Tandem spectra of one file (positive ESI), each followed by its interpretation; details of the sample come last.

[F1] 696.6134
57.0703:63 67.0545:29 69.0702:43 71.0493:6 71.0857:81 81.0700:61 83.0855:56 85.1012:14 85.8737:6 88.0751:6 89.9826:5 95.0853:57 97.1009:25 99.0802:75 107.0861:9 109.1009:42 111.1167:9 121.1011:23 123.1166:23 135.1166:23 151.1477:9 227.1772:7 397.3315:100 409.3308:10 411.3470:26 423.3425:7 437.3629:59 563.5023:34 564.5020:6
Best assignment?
[M+NH4]+ of TG 39:1, C42H78O6 (rule-based lipid annotation). Only the total of carbons and double bonds is known. Observed at 11.3 min.
Peak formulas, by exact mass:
- 57.0703 C4H9+
- 67.0545 C5H7+
- 69.0702 C5H9+
- 71.0493 C4H7O+
- 71.0857 C5H11+
- 81.0700 C6H9+
- 83.0855 C6H11+
- 85.1012 C6H13+
- 88.0751 C4H10NO+
- 89.9826 CNO4+
- 95.0853 C7H11+
- 97.1009 C7H13+
- 99.0802 C6H11O+
- 107.0861 C8H11+
- 109.1009 C8H13+
- 111.1167 C8H15+
- 121.1011 C9H13+
- 123.1166 C9H15+
- 135.1166 C10H15+
- 151.1477 C11H19+
- 397.3315 C24H45O4+
- 409.3308 C25H45O4+
- 411.3470 C25H47O4+
- 437.3629 C27H49O4+
- 563.5023 C36H67O4+

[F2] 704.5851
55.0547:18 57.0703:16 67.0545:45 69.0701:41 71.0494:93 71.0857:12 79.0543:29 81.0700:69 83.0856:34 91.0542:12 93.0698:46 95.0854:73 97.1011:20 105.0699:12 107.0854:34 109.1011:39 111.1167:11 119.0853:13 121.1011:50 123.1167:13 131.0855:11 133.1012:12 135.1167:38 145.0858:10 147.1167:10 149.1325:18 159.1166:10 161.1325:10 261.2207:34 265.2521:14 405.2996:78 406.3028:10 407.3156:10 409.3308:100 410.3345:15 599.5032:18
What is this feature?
Likely formula C43H74O6 ([M+NH4]+, ion C43H78NO6+). Estimated probability 0.98. Observed at 11.4 min.
Peak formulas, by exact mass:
- 55.0547 C4H7+
- 57.0703 C4H9+
- 67.0545 C5H7+
- 69.0701 C5H9+
- 71.0494 C4H7O+
- 71.0857 C5H11+
- 79.0543 C6H7+
- 81.0700 C6H9+
- 83.0856 C6H11+
- 91.0542 C7H7+
- 93.0698 C7H9+
- 95.0854 C7H11+
- 97.1011 C7H13+
- 105.0699 C8H9+
- 107.0854 C8H11+
- 109.1011 C8H13+
- 111.1167 C8H15+
- 119.0853 C9H11+
- 121.1011 C9H13+
- 123.1167 C9H15+
- 131.0855 C10H11+
- 133.1012 C10H13+
- 135.1167 C10H15+
- 145.0858 C7H13O3+
- 147.1167 C11H15+
- 149.1325 C11H17+
- 159.1166 C12H15+
- 161.1325 C12H17+
- 261.2207 C18H29O+
- 265.2521 C18H33O+
- 405.2996 C25H41O4+
- 407.3156 C25H43O4+
- 409.3308 C25H45O4+
- 599.5032 C39H67O4+

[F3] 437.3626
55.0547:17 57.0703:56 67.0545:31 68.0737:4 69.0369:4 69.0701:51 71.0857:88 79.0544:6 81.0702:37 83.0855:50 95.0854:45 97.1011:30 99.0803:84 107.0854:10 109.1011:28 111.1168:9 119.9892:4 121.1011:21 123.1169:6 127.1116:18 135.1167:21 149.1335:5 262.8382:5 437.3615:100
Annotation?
Ion formula C27H49O4+; adduct and structure open. Class: Glycerolipids. Estimated probability 0.99. Observed at 11.7 min.
Peak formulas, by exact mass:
- 55.0547 C4H7+
- 57.0703 C4H9+
- 67.0545 C5H7+
- 69.0701 C5H9+
- 71.0857 C5H11+
- 79.0544 C6H7+
- 81.0702 C6H9+
- 83.0855 C6H11+
- 95.0854 C7H11+
- 97.1011 C7H13+
- 99.0803 C6H11O+
- 107.0854 C8H11+
- 109.1011 C8H13+
- 111.1168 C8H15+
- 121.1011 C9H13+
- 123.1169 C9H15+
- 127.1116 C8H15O+
- 135.1167 C10H15+
- 437.3615 precursor

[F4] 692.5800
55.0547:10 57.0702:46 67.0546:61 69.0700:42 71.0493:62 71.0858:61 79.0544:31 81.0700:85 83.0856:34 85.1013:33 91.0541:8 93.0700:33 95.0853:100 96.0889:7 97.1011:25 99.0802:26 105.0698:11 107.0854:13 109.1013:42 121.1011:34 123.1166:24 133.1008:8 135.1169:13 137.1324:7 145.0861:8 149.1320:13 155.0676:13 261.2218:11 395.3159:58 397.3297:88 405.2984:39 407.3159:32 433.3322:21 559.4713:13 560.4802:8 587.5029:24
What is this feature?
[M+NH4]+ of TG 39:3, C42H74O6 (rule-based lipid annotation). Observed at 11.7 min.
Peak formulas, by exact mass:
- 55.0547 C4H7+
- 57.0702 C4H9+
- 67.0546 C5H7+
- 69.0700 C5H9+
- 71.0493 C4H7O+
- 71.0858 C5H11+
- 79.0544 C6H7+
- 81.0700 C6H9+
- 83.0856 C6H11+
- 85.1013 C6H13+
- 91.0541 C7H7+
- 93.0700 C7H9+
- 95.0853 C7H11+
- 97.1011 C7H13+
- 99.0802 C6H11O+
- 105.0698 C8H9+
- 107.0854 C8H11+
- 109.1013 C8H13+
- 121.1011 C9H13+
- 123.1166 C9H15+
- 133.1008 C10H13+
- 135.1169 C10H15+
- 137.1324 C10H17+
- 145.0861 C7H13O3+
- 149.1320 C11H17+
- 261.2218 C18H29O+
- 395.3159 C24H43O4+
- 397.3297 C24H45O4+
- 405.2984 C25H41O4+
- 407.3159 C25H43O4+
- 433.3322 C27H45O4+
- 559.4713 C36H63O4+
- 587.5029 C38H67O4+

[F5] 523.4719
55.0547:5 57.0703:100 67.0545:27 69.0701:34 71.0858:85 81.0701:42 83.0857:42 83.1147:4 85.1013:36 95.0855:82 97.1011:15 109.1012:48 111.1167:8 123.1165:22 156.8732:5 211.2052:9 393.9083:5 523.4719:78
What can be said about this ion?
Ion formula C33H63O4+; adduct and structure open. Class: Glycerolipids. Estimated probability 1.00. Observed at 11.3 min.
Peak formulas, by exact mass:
- 55.0547 C4H7+
- 57.0703 C4H9+
- 67.0545 C5H7+
- 69.0701 C5H9+
- 71.0858 C5H11+
- 81.0701 C6H9+
- 83.0857 C6H11+
- 85.1013 C6H13+
- 95.0855 C7H11+
- 97.1011 C7H13+
- 109.1012 C8H13+
- 111.1167 C8H15+
- 123.1165 C9H15+
- 211.2052 C14H27O+
- 523.4719 precursor

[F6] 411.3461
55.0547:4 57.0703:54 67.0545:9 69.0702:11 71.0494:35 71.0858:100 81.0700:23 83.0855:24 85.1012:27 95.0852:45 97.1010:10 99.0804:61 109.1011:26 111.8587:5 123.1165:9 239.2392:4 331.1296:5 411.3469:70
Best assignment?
Ion formula C25H47O4+; adduct and structure open. Class: Glycerolipids. Estimated probability 1.00. Possibly an in-source product of F1. Observed at 11.3 min.
Peak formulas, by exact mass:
- 55.0547 C4H7+
- 57.0703 C4H9+
- 67.0545 C5H7+
- 69.0702 C5H9+
- 71.0494 C4H7O+
- 71.0858 C5H11+
- 81.0700 C6H9+
- 83.0855 C6H11+
- 85.1012 C6H13+
- 95.0852 C7H11+
- 97.1010 C7H13+
- 99.0804 C6H11O+
- 109.1011 C8H13+
- 123.1165 C9H15+
- 411.3469 precursor

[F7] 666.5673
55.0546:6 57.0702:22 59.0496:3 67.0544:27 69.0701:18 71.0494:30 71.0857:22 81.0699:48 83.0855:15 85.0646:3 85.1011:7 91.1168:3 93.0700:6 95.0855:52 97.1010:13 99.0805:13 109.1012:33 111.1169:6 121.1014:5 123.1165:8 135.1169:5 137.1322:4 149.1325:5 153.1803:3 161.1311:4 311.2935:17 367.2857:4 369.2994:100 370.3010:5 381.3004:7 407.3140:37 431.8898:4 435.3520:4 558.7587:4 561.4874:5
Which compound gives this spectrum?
Likely formula C40H72O6 ([M+NH4]+, ion C40H76NO6+). Estimated probability 0.99. Observed at 11.5 min.
Peak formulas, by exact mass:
- 55.0546 C4H7+
- 57.0702 C4H9+
- 67.0544 C5H7+
- 69.0701 C5H9+
- 71.0494 C4H7O+
- 71.0857 C5H11+
- 81.0699 C6H9+
- 83.0855 C6H11+
- 85.1011 C6H13+
- 93.0700 C7H9+
- 95.0855 C7H11+
- 97.1010 C7H13+
- 99.0805 C6H11O+
- 109.1012 C8H13+
- 111.1169 C8H15+
- 121.1014 C9H13+
- 123.1165 C9H15+
- 135.1169 C10H15+
- 137.1322 C10H17+
- 149.1325 C11H17+
- 311.2935 C20H39O2+
- 369.2994 C22H41O4+
- 381.3004 C23H41O4+
- 407.3140 C25H43O4+
- 561.4874 C36H65O4+

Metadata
Species: Escherichia coli
MS platform: Q Exactive
Study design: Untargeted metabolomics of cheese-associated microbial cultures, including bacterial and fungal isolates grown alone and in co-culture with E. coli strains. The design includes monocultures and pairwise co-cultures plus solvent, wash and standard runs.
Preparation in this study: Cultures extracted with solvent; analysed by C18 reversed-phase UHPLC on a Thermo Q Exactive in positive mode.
Method: C18 RP-UHPLC positive, Q Exactive
Project: cheese cultures - Jan 2018
Keywords: cheese, bacteria, fungi, untargeted
Repository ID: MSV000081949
